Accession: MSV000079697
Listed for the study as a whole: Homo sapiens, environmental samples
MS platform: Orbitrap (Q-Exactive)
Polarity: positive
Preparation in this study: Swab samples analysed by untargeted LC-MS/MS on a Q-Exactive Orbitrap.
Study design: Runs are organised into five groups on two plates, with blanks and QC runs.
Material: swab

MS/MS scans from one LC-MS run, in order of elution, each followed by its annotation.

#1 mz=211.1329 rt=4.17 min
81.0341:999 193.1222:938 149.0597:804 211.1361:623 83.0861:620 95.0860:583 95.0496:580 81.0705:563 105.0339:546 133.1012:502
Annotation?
Not annotated.

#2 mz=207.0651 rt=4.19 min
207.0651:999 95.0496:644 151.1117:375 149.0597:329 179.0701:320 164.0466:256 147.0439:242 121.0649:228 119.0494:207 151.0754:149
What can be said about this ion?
The ion is C11H11O4+. (p = 1.00).
Annotated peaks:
- 207.0651 = C11H11O4+ (precursor)
- 179.0701 = C10H11O3+ (loss of CO)
- 164.0466 = C9H8O3+•
- 151.0754 = C9H11O2+ (loss of C2O2)
- 149.0597 = C9H9O2+ (loss of C2H2O2)
- 147.0439 = C9H7O2+ (loss of C2H4O2)
- 121.0649 = C8H9O+ (loss of C3H2O3)
- 119.0494 = C8H7O+ (loss of C3H4O3)
- 95.0496 = C6H7O+
Possible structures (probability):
- 4-(hydroxymethyl)-5,7-dimethoxy-3H-2-benzofuran-1-one, COc1cc(OC)c2c(c1CO)COC2=O as [M+H-H2O]+ 7%
- 5,7-dimethoxy-1-benzofuran-2-carbaldehyde, COc1cc(OC)c2oc(C=O)cc2c1 as [M+H]+ 4%
- not listed 89%

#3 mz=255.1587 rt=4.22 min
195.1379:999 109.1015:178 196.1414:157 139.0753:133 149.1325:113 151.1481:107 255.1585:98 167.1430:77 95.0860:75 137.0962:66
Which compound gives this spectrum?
The ion is C14H23O4+. (p = 0.99).
Annotated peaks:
- 255.1585 = C14H23O4+ (precursor)
- 195.1379 = C12H19O2+ (loss of C2H4O2)
- 167.1430 = C11H19O+ (loss of C3H4O3)
- 151.1481 = C11H19+
- 149.1325 = C11H17+
- 139.0753 = C8H11O2+
- 137.0962 = C9H13O+
- 109.1015 = C8H13+
- 95.0860 = C7H11+

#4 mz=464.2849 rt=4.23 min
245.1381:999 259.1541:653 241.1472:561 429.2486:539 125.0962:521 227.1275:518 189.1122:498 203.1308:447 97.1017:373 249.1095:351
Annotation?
The ion is C22H42NO9+. Likely class: Glycerolipids. (p = 1.00).
Annotated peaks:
- 429.2486 = C22H37O8+ (loss of H2O + NH3)
- 259.1541 = C13H23O5+
- 245.1381 = C12H21O5+
- 241.1472 = C16H19NO+•
- 227.1275 = C12H19O4+
- 203.1308 = C13H17NO+•
- 189.1122 = C9H17O4+
- 97.1017 = C7H13+

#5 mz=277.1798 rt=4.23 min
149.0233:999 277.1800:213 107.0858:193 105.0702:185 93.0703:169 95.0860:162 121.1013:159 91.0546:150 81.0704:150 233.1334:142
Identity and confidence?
The ion is C17H25O3+. (p = 1.00).
Annotated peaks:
- 277.1800 = C17H25O3+ (precursor)
- 149.0233 = C8H5O3+
- 121.1013 = C9H13+
- 107.0858 = C8H11+
- 105.0702 = C8H9+
- 95.0860 = C7H11+
- 93.0703 = C7H9+
- 91.0546 = C7H7+
- 81.0704 = C6H9+
